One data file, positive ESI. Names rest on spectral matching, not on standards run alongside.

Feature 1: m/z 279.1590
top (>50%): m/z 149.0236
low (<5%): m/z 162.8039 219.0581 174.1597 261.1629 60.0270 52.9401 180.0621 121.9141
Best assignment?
Likely formula C16H22O4 ([M+H]+, ion C16H23O4+). RT 4 s.
Annotated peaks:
- 149.0236: C8H5O3+
Chance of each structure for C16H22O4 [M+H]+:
- Dibutyl phthalate, CCCCOC(=O)c1ccccc1C(=O)OCCCC 0.34
- Diisobutyl phthalate, CC(C)COC(=O)c1ccccc1C(=O)OCC(C)C 0.07
- Octyl hydrogen phthalate, CCCCCCCCOC(=O)c1ccccc1C(=O)O 0.06
- MEHP, CCCCC(CC)COC(=O)c1ccccc1C(=O)O 0.04
- none of these 0.49

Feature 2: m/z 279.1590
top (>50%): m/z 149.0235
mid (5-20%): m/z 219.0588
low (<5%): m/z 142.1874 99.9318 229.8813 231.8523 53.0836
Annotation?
Likely formula C16H22O4 ([M+H]+, ion C16H23O4+). RT 17 s.
Annotated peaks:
- 149.0235: C8H5O3+
Chance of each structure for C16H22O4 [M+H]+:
- Diisobutyl phthalate, CC(C)COC(=O)c1ccccc1C(=O)OCC(C)C 0.23
- Dibutyl phthalate, CCCCOC(=O)c1ccccc1C(=O)OCCCC 0.06
- Octyl hydrogen phthalate, CCCCCCCCOC(=O)c1ccccc1C(=O)O 0.06
- none of these 0.65

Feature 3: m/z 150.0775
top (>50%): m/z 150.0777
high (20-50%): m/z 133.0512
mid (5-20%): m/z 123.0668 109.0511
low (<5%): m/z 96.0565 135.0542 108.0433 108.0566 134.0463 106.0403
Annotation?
C6H7N5, seen as [M+H]+. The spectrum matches 3-methyladenine, Cn1cnc(N)c2ncnc1-2 (MSI level 2). Could also be Cn1cnc(=N)c2[nH]cnc21. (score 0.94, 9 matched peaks). RT 74 s.
Annotated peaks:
- 150.0777: C6H8N5+ (precursor)
- 134.0463: C5H4N5+ (loss of CH4)
- 133.0512: C6H5N4+ (loss of NH3)
- 123.0668: C5H7N4+ (loss of HCN)
- 109.0511: C4H5N4+ (loss of C2H3N)
- 108.0566: C5H6N3+ (loss of CH2N2)
- 108.0433: C4H4N4+•
- 106.0403: C5H4N3+ (loss of CH4N2)
- 96.0565: C4H6N3+ (loss of C2H2N2)

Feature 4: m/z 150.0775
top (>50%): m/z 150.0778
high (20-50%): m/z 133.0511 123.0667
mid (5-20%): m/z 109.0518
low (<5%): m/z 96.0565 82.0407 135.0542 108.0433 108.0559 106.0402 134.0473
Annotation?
Level 2: 3-methyladenine | C6H7N5 | [M+H]+ | Cn1cnc(N)c2ncnc1-2 The isomer Cn1cnc(=N)c2[nH]cnc21 fits about as well. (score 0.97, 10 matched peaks). RT 78 s.
Annotated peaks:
- 150.0778: C6H8N5+ (precursor)
- 134.0473: C5H4N5+ (loss of CH4)
- 133.0511: C6H5N4+ (loss of NH3)
- 123.0667: C5H7N4+ (loss of HCN)
- 109.0518: C4H5N4+ (loss of C2H3N)
- 108.0559: C5H6N3+ (loss of CH2N2)
- 108.0433: C4H4N4+•
- 106.0402: C5H4N3+ (loss of CH4N2)
- 96.0565: C4H6N3+ (loss of C2H2N2)
- 82.0407: C3H4N3+ (loss of C3H4N2)

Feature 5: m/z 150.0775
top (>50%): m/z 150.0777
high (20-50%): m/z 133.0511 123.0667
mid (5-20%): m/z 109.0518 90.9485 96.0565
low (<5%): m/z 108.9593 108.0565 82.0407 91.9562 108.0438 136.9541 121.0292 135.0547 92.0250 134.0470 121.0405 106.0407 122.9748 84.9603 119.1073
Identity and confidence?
Ion formula C6H8N5+; adduct and structure open. Class: Imidazopyrimidines. RT 82 s.
Annotated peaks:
- 150.0777: C6H8N5+ (precursor)
- 134.0470: C5H4N5+ (loss of CH4)
- 133.0511: C6H5N4+ (loss of NH3)
- 123.0667: C5H7N4+ (loss of HCN)
- 109.0518: C4H5N4+ (loss of C2H3N)
- 108.0565: C5H6N3+ (loss of CH2N2)
- 106.0407: C5H4N3+ (loss of CH4N2)
- 96.0565: C4H6N3+ (loss of C2H2N2)
- 92.0250: C4H2N3+ (loss of C2H6N2)
- 82.0407: C3H4N3+ (loss of C3H4N2)

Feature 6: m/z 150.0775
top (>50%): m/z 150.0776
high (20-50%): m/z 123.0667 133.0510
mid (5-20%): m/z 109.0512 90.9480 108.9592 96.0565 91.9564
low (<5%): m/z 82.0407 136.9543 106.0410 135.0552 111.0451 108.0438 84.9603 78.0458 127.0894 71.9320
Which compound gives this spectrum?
Ion formula C6H8N5+; adduct and structure open. RT 86 s.
Annotated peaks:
- 150.0776: C6H8N5+ (precursor)
- 133.0510: C6H5N4+ (loss of NH3)
- 123.0667: C5H7N4+ (loss of HCN)
- 109.0512: C4H5N4+ (loss of C2H3N)
- 106.0410: C5H4N3+ (loss of CH4N2)
- 96.0565: C4H6N3+ (loss of C2H2N2)
- 82.0407: C3H4N3+ (loss of C3H4N2)

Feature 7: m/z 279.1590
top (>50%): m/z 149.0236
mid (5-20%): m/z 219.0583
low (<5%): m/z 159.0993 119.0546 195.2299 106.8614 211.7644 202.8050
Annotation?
Likely formula C16H22O4 ([M+H]+, ion C16H23O4+). Class: Benzene and substituted derivatives. RT 93 s.
Annotated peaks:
- 149.0236: C8H5O3+
Chance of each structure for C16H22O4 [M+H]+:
- Diisobutyl phthalate, CC(C)COC(=O)c1ccccc1C(=O)OCC(C)C 0.30
- Dibutyl phthalate, CCCCOC(=O)c1ccccc1C(=O)OCCCC 0.07
- Octyl hydrogen phthalate, CCCCCCCCOC(=O)c1ccccc1C(=O)O 0.06
- none of these 0.57

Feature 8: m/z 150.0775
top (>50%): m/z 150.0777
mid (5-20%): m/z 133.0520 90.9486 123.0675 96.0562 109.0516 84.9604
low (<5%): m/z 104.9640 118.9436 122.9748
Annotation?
Ion formula C6H8N5+; adduct and structure open. Class: Imidazopyrimidines. RT 117 s.
Annotated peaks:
- 150.0777: C6H8N5+ (precursor)
- 133.0520: C6H5N4+ (loss of NH3)
- 123.0675: C5H7N4+ (loss of HCN)
- 109.0516: C4H5N4+ (loss of C2H3N)
- 96.0562: C4H6N3+ (loss of C2H2N2)

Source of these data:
MS platform: Thermo Fusion
Run type: standard
Material: metabolite standards
Data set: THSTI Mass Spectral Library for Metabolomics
Tags: metabolomics, standards
MassIVE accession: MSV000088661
